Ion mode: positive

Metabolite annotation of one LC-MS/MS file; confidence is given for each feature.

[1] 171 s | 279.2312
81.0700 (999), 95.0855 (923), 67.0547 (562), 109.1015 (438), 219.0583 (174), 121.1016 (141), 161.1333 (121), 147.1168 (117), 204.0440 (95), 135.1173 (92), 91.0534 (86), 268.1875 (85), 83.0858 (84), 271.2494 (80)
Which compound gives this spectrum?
Ion formula C18H31O2+; adduct and structure open. Confidence 1.00.
Assigned peaks: 67.0547 C5H7+; 81.0700 C6H9+; 83.0858 C6H11+; 91.0534 C7H7+; 95.0855 C7H11+; 109.1015 C8H13+; 121.1016 C9H13+; 135.1173 C10H15+; 147.1168 C11H15+; 161.1333 C12H17+

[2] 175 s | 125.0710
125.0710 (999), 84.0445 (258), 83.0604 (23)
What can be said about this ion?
Ion formula C6H9N2O+; adduct and structure open. Confidence 1.00.
Assigned peaks: 83.0604 C4H7N2+; 84.0445 C4H6NO+; 125.0710 C6H9N2O+ precursor

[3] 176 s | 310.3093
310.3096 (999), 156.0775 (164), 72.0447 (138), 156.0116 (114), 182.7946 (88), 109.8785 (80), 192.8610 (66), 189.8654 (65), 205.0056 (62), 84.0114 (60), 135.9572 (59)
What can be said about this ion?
Unknown.

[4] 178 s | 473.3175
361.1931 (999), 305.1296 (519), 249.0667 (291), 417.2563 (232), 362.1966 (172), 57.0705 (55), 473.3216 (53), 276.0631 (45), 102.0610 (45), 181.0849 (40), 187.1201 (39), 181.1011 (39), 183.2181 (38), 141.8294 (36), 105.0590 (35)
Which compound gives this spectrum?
Likely formula C29H45O3P ([M+H]+, ion C29H46O3P+). Likely class: Benzene and substituted derivatives. Confidence 0.92.
Possible structures for C29H45O3P [M+H]+ (probability): CC(C)(C)c1ccc(OP(C)(=O)Oc2ccc(C(C)(C)C)cc2C(C)(C)C)c(C(C)(C)C)c1 25%; bis(2,4-ditert-butylphenyl) methyl phosphite, COP(Oc1ccc(C(C)(C)C)cc1C(C)(C)C)Oc1ccc(C(C)(C)C)cc1C(C)(C)C 14%; Cc1cc(C(C)(C)C)c(OP(O)Oc2ccc(C(C)(C)C)cc2C(C)(C)C)c(C(C)(C)C)c1 11%; none of these 50%
Assigned peaks: 57.0705 C4H9+; 249.0667 C13H14O3P+; 305.1296 C17H22O3P+; 361.1931 C21H30O3P+; 417.2563 C25H38O3P+; 473.3216 C29H46O3P+ precursor

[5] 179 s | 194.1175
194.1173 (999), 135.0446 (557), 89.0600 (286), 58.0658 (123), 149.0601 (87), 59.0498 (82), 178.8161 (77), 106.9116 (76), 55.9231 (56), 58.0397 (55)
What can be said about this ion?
Ion formula C11H16NO2+; adduct and structure open. Confidence 0.99.
Possible structures (probability): (3-carboxyphenyl)methyl-trimethylazanium, C[N+](C)(C)Cc1cccc(C(=O)O)c1 as [M]+ 22%; (4-carboxyphenyl)methyl-trimethylazanium, C[N+](C)(C)Cc1ccc(C(=O)O)cc1 as [M]+ 17%; 1,3-Benzodioxolylbutanamine, CCC(N)Cc1ccc2c(c1)OCO2 as [M+H]+ 11%; C[N+](C)(C)CC(=O)c1ccc(O)cc1 as [M]+ (in silico) 3%; none of these 47%
Assigned peaks: 58.0658 C3H8N+; 59.0498 C3H7O+; 135.0446 C8H7O2+; 149.0601 C9H9O2+; 194.1173 C11H16NO2+ precursor

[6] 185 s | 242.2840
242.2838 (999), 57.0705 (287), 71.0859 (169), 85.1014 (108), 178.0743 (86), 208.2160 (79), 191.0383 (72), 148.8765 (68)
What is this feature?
Ion formula C16H36N+; adduct and structure open. Likely class: Organonitrogen compounds. Confidence 1.00.
Assigned peaks: 57.0705 C4H9+; 71.0859 C5H11+; 85.1014 C6H13+; 242.2838 C16H36N+ precursor

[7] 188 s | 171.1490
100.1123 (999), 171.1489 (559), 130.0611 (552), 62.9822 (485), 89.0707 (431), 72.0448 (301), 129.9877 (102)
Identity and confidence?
Likely formula C9H18N2O ([M+H]+, ion C9H19N2O+). Confidence 0.94.
Assigned peaks: 72.0448 C3H6NO+; 89.0707 C3H9N2O+; 100.1123 C6H14N+; 171.1489 C9H19N2O+ precursor

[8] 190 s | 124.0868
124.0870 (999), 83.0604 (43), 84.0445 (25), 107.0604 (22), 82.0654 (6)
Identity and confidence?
Ion formula C6H10N3+; adduct and structure open. Likely class: Diazines. Confidence 1.00.
Assigned peaks: 82.0654 C5H8N+; 83.0604 C4H7N2+; 107.0604 C6H7N2+; 124.0870 C6H10N3+ precursor

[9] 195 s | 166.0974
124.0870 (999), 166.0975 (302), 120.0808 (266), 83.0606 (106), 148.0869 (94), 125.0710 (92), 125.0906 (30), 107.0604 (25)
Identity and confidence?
Likely formula C8H11N3O ([M+H]+, ion C8H12N3O+). Confidence 0.85.
Assigned peaks: 83.0606 C4H7N2+; 124.0870 C6H10N3+; 125.0710 C6H9N2O+; 148.0869 C8H10N3+; 166.0975 C8H12N3O+ precursor

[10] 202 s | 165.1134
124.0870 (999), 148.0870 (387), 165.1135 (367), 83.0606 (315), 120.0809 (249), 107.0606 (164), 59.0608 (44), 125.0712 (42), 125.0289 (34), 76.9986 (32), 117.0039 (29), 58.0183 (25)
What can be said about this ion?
Ion formula C8H13N4+; adduct and structure open. Confidence 1.00.
Assigned peaks: 59.0608 C2H7N2+; 83.0606 C4H7N2+; 107.0606 C6H7N2+; 124.0870 C6H10N3+; 148.0870 C8H10N3+; 165.1135 C8H13N4+ precursor

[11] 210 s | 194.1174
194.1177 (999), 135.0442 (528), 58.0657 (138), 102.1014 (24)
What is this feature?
Likely formula C11H15NO2 ([M+H]+, ion C11H16NO2+). Confidence 0.92.
Possible structures for C11H15NO2 [M+H]+ (probability): 1,3-Benzodioxolylbutanamine, CCC(N)Cc1ccc2c(c1)OCO2 12%; CNC(C)Cc1cccc(C(=O)O)c1 (in silico) 7%; 3-[[ethyl(methyl)amino]methyl]benzoic acid, CCN(C)Cc1cccc(C(=O)O)c1 6%; none of these 75%
Assigned peaks: 58.0657 C3H8N+; 135.0442 C8H7O2+; 194.1177 C11H16NO2+ precursor

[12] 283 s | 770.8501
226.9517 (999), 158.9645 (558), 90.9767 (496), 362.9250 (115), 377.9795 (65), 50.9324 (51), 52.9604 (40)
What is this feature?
Unknown.

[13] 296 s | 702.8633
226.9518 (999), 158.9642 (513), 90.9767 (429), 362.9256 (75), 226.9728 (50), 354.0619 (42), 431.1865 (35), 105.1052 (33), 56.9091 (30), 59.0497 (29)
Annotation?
No confident match or formula.

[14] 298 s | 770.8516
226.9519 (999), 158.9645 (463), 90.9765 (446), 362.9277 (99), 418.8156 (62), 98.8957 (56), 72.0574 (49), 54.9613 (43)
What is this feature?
No confident match or formula.

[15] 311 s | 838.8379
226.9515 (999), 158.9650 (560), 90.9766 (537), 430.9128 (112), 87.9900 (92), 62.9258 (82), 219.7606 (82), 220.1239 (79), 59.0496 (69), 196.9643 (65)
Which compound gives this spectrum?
No confident match or formula.

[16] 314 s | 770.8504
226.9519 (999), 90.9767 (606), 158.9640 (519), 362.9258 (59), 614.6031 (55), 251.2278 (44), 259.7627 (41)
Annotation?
Unassigned.

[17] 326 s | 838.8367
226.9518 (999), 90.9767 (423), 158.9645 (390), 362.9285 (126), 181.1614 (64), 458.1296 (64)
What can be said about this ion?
Not annotated.

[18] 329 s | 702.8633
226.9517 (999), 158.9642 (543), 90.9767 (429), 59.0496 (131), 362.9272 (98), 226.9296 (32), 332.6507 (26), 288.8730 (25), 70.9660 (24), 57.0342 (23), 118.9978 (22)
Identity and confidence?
Unknown.

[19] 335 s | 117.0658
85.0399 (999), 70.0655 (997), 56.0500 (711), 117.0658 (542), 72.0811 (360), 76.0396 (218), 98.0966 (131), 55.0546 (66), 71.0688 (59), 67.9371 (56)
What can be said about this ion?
Likely formula C4H8N2O2 ([M+H]+, ion C4H9N2O2+). Confidence 0.96.
Assigned peaks: 56.0500 C3H6N+; 76.0396 C2H6NO2+; 85.0399 C3H5N2O+; 117.0658 C4H9N2O2+ precursor

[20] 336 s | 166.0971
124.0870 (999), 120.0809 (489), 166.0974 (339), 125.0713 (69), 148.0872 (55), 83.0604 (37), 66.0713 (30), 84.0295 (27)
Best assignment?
Likely formula C8H11N3O ([M+H]+, ion C8H12N3O+). Confidence 0.85.
Assigned peaks: 124.0870 C6H10N3+; 125.0713 C6H9N2O+; 148.0872 C8H10N3+; 166.0974 C8H12N3O+ precursor

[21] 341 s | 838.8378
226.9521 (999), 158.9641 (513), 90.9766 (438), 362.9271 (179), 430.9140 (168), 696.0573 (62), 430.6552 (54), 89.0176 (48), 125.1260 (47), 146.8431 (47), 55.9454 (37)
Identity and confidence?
No annotation.

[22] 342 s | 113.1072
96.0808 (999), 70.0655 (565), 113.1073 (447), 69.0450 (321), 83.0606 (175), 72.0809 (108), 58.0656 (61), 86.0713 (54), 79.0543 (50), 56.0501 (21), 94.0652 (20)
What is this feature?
Likely formula C6H12N2 ([M+H]+, ion C6H13N2+). Confidence 0.97.
Possible structures for C6H12N2 [M+H]+ (probability): 2,4,5-trimethyl-2,3-dihydro-1H-imidazole, CC1=C(C)NC(C)N1 6%; 5,6-dimethyl-1,2,3,6-tetrahydropyrazine, CC1=NCCNC1C 6%; none of these 88%
Assigned peaks: 58.0656 C3H8N+; 69.0450 C3H5N2+; 70.0655 C4H8N+; 72.0809 C4H10N+; 83.0606 C4H7N2+; 96.0808 C6H10N+; 113.1073 C6H13N2+ precursor

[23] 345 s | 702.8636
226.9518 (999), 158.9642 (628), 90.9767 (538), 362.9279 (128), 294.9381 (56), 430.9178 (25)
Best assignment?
Unassigned.

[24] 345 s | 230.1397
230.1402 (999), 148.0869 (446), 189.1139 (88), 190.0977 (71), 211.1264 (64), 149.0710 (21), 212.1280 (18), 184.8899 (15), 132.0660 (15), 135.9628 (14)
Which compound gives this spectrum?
Likely formula C12H15N5 ([M+H]+, ion C12H16N5+). Confidence 0.96.
Possible structures for C12H15N5 [M+H]+ (probability): Cc1cc(Nc2cc(C)nc(C)n2)nc(C)n1 19%; Cc1cc(Nc2nc(C)cc(C)n2)nc(C)n1 (in silico) 6%; Cc1cc(C)nc(Nc2nc(C)cc(C)n2)n1 5%; Cc1cc(C)nc(Cc2nc(C)nc(C)n2)n1 3%; none of these 67%
Assigned peaks: 148.0869 C8H10N3+; 189.1139 C10H13N4+; 230.1402 C12H16N5+ precursor

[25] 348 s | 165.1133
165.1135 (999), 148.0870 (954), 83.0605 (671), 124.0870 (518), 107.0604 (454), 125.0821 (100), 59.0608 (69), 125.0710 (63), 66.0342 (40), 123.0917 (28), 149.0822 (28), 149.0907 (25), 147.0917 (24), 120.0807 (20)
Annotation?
Ion formula C8H13N4+; adduct and structure open. Confidence 1.00.
Assigned peaks: 59.0608 C2H7N2+; 66.0342 C4H4N+; 83.0605 C4H7N2+; 107.0604 C6H7N2+; 124.0870 C6H10N3+; 125.0821 C5H9N4+; 148.0870 C8H10N3+; 165.1135 C8H13N4+ precursor

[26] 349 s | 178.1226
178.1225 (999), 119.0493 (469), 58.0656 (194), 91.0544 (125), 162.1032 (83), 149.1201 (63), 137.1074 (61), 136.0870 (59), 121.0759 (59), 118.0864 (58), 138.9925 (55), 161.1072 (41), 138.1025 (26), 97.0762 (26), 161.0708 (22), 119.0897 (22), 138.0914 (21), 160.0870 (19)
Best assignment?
Ion formula C11H16NO+; adduct and structure open. Confidence 1.00.
Possible structures for C11H16NO [M]+ (probability): (2-formylphenyl)methyl-trimethylazanium, C[N+](C)(C)Cc1ccccc1C=O 8%; (3-formylphenyl)methyl-trimethylazanium, C[N+](C)(C)Cc1cccc(C=O)c1 5%; none of these 87%
Assigned peaks: 58.0656 C3H8N+; 91.0544 C7H7+; 119.0493 C8H7O+; 138.0914 C8H12NO+; 149.1201 C10H15N+•; 162.1032 C11H14O+•; 178.1225 C11H16NO+ precursor

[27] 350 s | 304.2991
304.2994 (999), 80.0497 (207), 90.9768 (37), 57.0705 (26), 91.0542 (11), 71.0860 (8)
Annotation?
Cetylpyridinium, CCCCCCCCCCCCCCCC[n+]1ccccc1 or a close isomer (C21H38N, [M]+). Likely class: Pyridines and derivatives. Confidence 0.94.
Possible structures for C21H38N [M]+ (probability): Cetylpyridinium, CCCCCCCCCCCCCCCC[n+]1ccccc1 94%; none of these 6%
Assigned peaks: 57.0705 C4H9+; 71.0860 C5H11+; 80.0497 C5H6N+; 91.0542 C7H7+; 304.2994 C21H38N+ precursor

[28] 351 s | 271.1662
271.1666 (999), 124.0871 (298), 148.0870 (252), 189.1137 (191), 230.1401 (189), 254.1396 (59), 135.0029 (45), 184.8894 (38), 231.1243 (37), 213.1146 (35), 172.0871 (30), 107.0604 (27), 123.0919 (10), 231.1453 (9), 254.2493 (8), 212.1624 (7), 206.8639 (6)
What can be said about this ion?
Best ion formula, uncertain: C14H19N6+. Confidence 0.58.
Assigned peaks: 107.0604 C6H7N2+; 124.0871 C6H10N3+; 148.0870 C8H10N3+; 172.0871 C10H10N3+; 189.1137 C10H13N4+; 213.1146 C12H13N4+; 230.1401 C12H16N5+; 254.1396 C14H16N5+; 271.1666 C14H19N6+ precursor

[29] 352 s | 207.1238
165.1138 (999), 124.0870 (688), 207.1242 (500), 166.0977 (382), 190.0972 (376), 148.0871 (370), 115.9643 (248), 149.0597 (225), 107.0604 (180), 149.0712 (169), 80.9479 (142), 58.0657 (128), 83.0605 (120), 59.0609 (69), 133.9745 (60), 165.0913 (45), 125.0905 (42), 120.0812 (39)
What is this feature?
Ion formula C10H15N4O+; adduct and structure open. Confidence 1.00.
Assigned peaks: 58.0657 C3H8N+; 59.0609 C2H7N2+; 83.0605 C4H7N2+; 107.0604 C6H7N2+; 124.0870 C6H10N3+; 148.0871 C8H10N3+; 149.0712 C8H9N2O+; 165.1138 C8H13N4+; 166.0977 C8H12N3O+; 190.0972 C10H12N3O+; 207.1242 C10H15N4O+ precursor
